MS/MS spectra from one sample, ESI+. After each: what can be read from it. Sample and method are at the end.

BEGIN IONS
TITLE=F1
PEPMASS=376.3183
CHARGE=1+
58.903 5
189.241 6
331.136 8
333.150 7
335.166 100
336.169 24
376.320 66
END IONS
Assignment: No annotation. Retention 7.9 min.

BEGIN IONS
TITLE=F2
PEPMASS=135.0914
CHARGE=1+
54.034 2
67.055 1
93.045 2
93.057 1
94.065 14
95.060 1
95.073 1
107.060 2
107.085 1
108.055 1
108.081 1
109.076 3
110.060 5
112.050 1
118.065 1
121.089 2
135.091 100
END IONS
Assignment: The ion is C8H11N2+. (p = 0.99). Retention 11.8 min.
Assigned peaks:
- 54.034 = C3H4N+ loss of C5H7N
- 67.055 = C5H7+ loss of C3H4N2
- 93.045 = C5H5N2+ loss of C3H6
- 94.065 = C6H8N+ loss of C2H3N
- 95.060 = C5H7N2+ loss of C3H4
- 107.060 = C6H7N2+ loss of C2H4
- 108.081 = C7H10N+ loss of HCN
- 109.076 = C6H9N2+ loss of C2H2
- 118.065 = C8H8N+ loss of NH3
- 135.091 = precursor

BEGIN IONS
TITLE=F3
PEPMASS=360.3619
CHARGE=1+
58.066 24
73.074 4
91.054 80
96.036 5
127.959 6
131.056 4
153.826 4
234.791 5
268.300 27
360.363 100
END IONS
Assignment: [M]+ of C25H46N: Cetalkonium, CCCCCCCCCCCCCCCC[N+](C)(C)Cc1ccccc1, or an isomer much like it. Class: Benzene and substituted derivatives. (p = 0.96). Retention 8.0 min.
Assigned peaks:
- 58.066 = C3H8N+
- 91.054 = C7H7+
- 268.300 = C18H38N+ loss of C7H8
- 360.363 = precursor
Possible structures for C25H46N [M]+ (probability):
- 96% Cetalkonium, CCCCCCCCCCCCCCCC[N+](C)(C)Cc1ccccc1
- 4% other

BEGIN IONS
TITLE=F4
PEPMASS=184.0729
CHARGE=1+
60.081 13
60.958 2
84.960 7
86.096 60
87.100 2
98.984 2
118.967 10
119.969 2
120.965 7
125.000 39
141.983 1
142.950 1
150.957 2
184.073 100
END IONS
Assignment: The ion is C5H15NO4P+. (p = 1.00). Retention 6.0 min.
Assigned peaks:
- 60.081 = C3H10N+
- 86.096 = C5H12N+ loss of H3PO4
- 125.000 = C2H6O4P+ loss of C3H9N
- 184.073 = precursor

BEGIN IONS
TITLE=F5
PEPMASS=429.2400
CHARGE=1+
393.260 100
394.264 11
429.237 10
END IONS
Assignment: No annotation. Retention 6.1 min.

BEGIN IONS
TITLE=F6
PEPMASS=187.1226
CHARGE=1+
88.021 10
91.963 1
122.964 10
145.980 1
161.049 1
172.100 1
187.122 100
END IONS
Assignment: Unknown. Retention 8.7 min.

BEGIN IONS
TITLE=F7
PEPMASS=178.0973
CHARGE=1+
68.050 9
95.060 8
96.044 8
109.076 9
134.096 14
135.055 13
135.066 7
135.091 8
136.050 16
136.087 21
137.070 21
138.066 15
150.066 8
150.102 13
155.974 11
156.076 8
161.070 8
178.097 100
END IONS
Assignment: The ion is C9H12N3O+. (p = 0.97). Retention 11.7 min.
Assigned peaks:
- 68.050 = C4H6N+
- 95.060 = C5H7N2+ loss of C4H5NO
- 96.044 = C5H6NO+ loss of C4H6N2
- 109.076 = C6H9N2+ loss of C3H3NO
- 135.055 = C7H7N2O+ loss of C2H5N
- 135.091 = C8H11N2+ loss of HNCO
- 136.050 = C6H6N3O+ loss of C3H6
- 136.087 = C7H10N3+ loss of C2H2O
- 137.070 = C7H9N2O+ loss of C2H3N
- 138.066 = C6H8N3O+ loss of C3H4
- 150.066 = C7H8N3O+ loss of C2H4
- 150.102 = C8H12N3+ loss of CO
- 161.070 = C9H9N2O+ loss of NH3
- 178.097 = precursor

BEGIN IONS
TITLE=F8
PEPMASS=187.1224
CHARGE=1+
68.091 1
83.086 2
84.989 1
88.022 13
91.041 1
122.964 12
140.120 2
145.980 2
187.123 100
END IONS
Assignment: Unknown. Retention 8.4 min.

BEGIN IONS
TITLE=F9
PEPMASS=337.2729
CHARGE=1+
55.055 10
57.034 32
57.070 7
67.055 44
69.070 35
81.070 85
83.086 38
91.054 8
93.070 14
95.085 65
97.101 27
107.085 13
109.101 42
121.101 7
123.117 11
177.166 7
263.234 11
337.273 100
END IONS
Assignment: The ion is C21H37O3+. (p = 1.00). Retention 7.3 min.
Assigned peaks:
- 55.055 = C4H7+
- 57.034 = C3H5O+
- 57.070 = C4H9+
- 67.055 = C5H7+
- 69.070 = C5H9+
- 81.070 = C6H9+
- 83.086 = C6H11+
- 91.054 = C7H7+
- 93.070 = C7H9+
- 95.085 = C7H11+
- 97.101 = C7H13+
- 107.085 = C8H11+
- 109.101 = C8H13+
- 121.101 = C9H13+
- 123.117 = C9H15+
- 337.273 = precursor

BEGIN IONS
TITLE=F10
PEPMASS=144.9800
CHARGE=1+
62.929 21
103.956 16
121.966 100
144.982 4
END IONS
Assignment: No annotation. Retention 10.4 min.

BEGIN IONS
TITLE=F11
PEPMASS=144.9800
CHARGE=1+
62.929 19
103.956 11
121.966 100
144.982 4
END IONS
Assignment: No confident match or formula. Retention 10.2 min.

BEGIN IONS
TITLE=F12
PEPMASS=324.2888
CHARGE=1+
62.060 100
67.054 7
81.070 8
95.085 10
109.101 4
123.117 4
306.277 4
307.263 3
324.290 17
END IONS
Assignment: [M+H]+ of NAE 18:2, C20H37NO2. (p = 0.99). Retention 7.0 min.
Assigned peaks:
- 62.060 = C2H8NO+
- 67.054 = C5H7+
- 81.070 = C6H9+
- 95.085 = C7H11+
- 324.290 = precursor

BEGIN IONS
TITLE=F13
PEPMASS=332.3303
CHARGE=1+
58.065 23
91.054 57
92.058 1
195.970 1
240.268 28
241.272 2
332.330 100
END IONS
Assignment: The ion is C23H42N+. Class: Benzene and substituted derivatives. (p = 1.00). Retention 7.1 min.
Assigned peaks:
- 58.065 = C3H8N+
- 91.054 = C7H7+
- 240.268 = C16H34N+ loss of C7H8
- 332.330 = precursor

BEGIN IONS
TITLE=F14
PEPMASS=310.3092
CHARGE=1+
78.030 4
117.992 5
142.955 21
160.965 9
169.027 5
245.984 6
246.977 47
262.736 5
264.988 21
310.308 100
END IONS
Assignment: No annotation. Retention 10.0 min.

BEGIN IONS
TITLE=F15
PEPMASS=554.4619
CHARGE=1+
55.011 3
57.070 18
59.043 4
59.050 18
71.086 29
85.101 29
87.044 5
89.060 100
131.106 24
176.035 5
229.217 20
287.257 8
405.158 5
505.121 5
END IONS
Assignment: C29H64NO8+; most likely C29H60O8 as [M+NH4]+. No structure assigned. Class: Organooxygen compounds. (p = 0.97). Retention 7.9 min.
Assigned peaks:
- 57.070 = C4H9+
- 59.050 = C3H7O+
- 71.086 = C5H11+
- 85.101 = C6H13+
- 87.044 = C4H7O2+
- 131.106 = C7H15O2+
- 229.217 = C14H29O2+
- 287.257 = C17H35O3+

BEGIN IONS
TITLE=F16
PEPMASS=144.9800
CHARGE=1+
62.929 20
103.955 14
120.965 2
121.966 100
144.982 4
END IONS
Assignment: No annotation. Retention 9.1 min.

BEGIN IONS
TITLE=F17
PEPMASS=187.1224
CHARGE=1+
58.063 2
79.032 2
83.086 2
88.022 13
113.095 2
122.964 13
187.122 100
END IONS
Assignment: Unassigned. Retention 7.8 min.

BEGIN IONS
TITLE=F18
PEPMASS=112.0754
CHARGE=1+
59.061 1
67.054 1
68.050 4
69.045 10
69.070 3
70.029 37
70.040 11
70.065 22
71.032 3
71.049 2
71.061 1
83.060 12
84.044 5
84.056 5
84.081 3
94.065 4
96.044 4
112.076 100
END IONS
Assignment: C6H10NO+; most likely C6H9NO as [M+H]+. No structure assigned. (p = 0.96). Retention 11.8 min.
Assigned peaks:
- 68.050 = C4H6N+ loss of C2H4O
- 69.070 = C5H9+ loss of HNCO
- 70.029 = C3H4NO+ loss of C3H6
- 70.065 = C4H8N+ loss of C2H2O
- 71.049 = C4H7O+ loss of C2H3N
- 84.044 = C4H6NO+ loss of C2H4
- 84.081 = C5H10N+ loss of CO
- 94.065 = C6H8N+ loss of H2O
- 96.044 = C5H6NO+ loss of CH4
- 112.076 = precursor
Possible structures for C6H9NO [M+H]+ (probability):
- 8% N-Vinyl-2-pyrrolidone, C=CN1CCCC1=O
- 5% 2-methyl-3,5-dihydro-2H-pyridin-4-one, CC1CC(=O)CC=N1
- 4% Cc1nc(C)c(C)o1
- 3% 4-[(E)-prop-1-enyl]azetidin-2-one, CC=CC1CC(=O)N1
- 80% other

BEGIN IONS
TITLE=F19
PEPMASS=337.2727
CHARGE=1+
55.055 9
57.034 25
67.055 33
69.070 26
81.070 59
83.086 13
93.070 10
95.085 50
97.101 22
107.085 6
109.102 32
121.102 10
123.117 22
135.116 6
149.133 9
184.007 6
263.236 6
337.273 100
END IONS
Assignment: The ion is C21H37O3+. (p = 1.00). Retention 6.4 min.
Assigned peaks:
- 55.055 = C4H7+
- 57.034 = C3H5O+
- 67.055 = C5H7+
- 69.070 = C5H9+
- 81.070 = C6H9+
- 83.086 = C6H11+
- 93.070 = C7H9+
- 95.085 = C7H11+
- 97.101 = C7H13+
- 107.085 = C8H11+
- 109.102 = C8H13+
- 121.102 = C9H13+
- 123.117 = C9H15+
- 135.116 = C10H15+
- 149.133 = C11H17+
- 263.236 = C18H31O+ loss of C3H6O2
- 337.273 = precursor

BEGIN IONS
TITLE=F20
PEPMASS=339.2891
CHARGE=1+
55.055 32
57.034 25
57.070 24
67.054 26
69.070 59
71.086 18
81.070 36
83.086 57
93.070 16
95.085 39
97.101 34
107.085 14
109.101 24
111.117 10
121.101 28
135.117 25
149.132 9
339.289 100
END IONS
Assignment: C21H39O3+; most likely C21H40O4 as [M+H-H2O]+. No structure assigned. Class: Glycerolipids. (p = 0.98). Retention 7.8 min.
Assigned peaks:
- 55.055 = C4H7+
- 57.034 = C3H5O+
- 57.070 = C4H9+
- 67.054 = C5H7+
- 69.070 = C5H9+
- 71.086 = C5H11+
- 81.070 = C6H9+
- 83.086 = C6H11+
- 93.070 = C7H9+
- 95.085 = C7H11+
- 97.101 = C7H13+
- 107.085 = C8H11+
- 109.101 = C8H13+
- 111.117 = C8H15+
- 121.101 = C9H13+
- 135.117 = C10H15+
- 149.132 = C11H17+
- 339.289 = precursor

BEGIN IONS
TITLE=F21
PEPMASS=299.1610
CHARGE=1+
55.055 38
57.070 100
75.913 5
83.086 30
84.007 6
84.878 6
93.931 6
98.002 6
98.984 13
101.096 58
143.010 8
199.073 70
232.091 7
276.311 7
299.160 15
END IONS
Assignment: [M+H]+ of Bis(2-butoxyethyl) hydrogen phosphate (C12H27O6P); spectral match. CCCCOCCOP(=O)(O)OCCOCCCC. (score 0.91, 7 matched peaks). Retention 6.5 min.
Assigned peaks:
- 55.055 = C4H7+
- 57.070 = C4H9+
- 83.086 = C6H11+
- 98.984 = H4O4P+
- 101.096 = C6H13O+
- 143.010 = C2H8O5P+
- 199.073 = C6H16O5P+
- 299.160 = precursor

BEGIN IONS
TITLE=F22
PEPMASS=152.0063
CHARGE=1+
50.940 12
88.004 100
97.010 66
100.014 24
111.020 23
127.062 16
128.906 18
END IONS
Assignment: Not annotated. Retention 11.5 min.

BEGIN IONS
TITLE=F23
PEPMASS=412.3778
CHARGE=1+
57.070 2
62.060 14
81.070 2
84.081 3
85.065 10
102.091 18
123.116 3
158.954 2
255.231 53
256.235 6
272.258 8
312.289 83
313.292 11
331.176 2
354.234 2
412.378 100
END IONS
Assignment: C25H50NO3+; most likely C25H49NO3 as [M+H]+. No structure assigned. Class: Fatty Acyls. (p = 0.88). Retention 6.6 min.
Assigned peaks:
- 62.060 = C2H8NO+
- 84.081 = C5H10N+
- 85.065 = C5H9O+
- 102.091 = C5H12NO+
- 255.231 = C16H31O2+
- 272.258 = C16H34NO2+
- 312.289 = C19H38NO2+
- 412.378 = precursor
Possible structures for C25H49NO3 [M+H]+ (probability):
- 18% CCCCCCCCCCCCCC(=O)OCCN1C(C)(C)CC(O)CC1(C)C (in silico)
- 82% other

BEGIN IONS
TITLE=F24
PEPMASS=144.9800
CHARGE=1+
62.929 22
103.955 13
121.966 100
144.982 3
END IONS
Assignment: No annotation. Retention 8.4 min.

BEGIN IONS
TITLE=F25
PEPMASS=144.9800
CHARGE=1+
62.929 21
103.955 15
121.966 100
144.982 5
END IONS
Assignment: Unassigned. Retention 8.9 min.

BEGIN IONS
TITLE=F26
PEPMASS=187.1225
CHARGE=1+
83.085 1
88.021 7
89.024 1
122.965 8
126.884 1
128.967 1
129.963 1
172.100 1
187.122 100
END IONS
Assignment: No confident match or formula. Retention 8.9 min.

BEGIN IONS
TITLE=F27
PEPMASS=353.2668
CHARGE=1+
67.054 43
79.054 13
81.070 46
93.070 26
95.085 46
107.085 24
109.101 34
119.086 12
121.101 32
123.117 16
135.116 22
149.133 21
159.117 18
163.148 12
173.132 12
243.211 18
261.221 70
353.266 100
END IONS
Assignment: [M+H]+ of MG 18:3, C21H36O4. (p = 0.93). Retention 6.9 min.
Assigned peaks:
- 67.054 = C5H7+
- 79.054 = C6H7+
- 81.070 = C6H9+
- 93.070 = C7H9+
- 95.085 = C7H11+
- 107.085 = C8H11+
- 109.101 = C8H13+
- 119.086 = C9H11+
- 121.101 = C9H13+
- 123.117 = C9H15+
- 135.116 = C10H15+
- 149.133 = C11H17+
- 159.117 = C12H15+
- 163.148 = C12H19+
- 173.132 = C13H17+
- 243.211 = C18H27+
- 261.221 = C18H29O+ loss of C3H8O3
- 353.266 = precursor

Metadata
Sample origin: Rattus
Instrument: Q Exactive
Preparation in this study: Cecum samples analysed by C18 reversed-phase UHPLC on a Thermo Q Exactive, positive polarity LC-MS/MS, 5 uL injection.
Material: cecum
Method: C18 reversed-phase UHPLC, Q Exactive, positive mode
Dataset: SEED - Rat Cecum
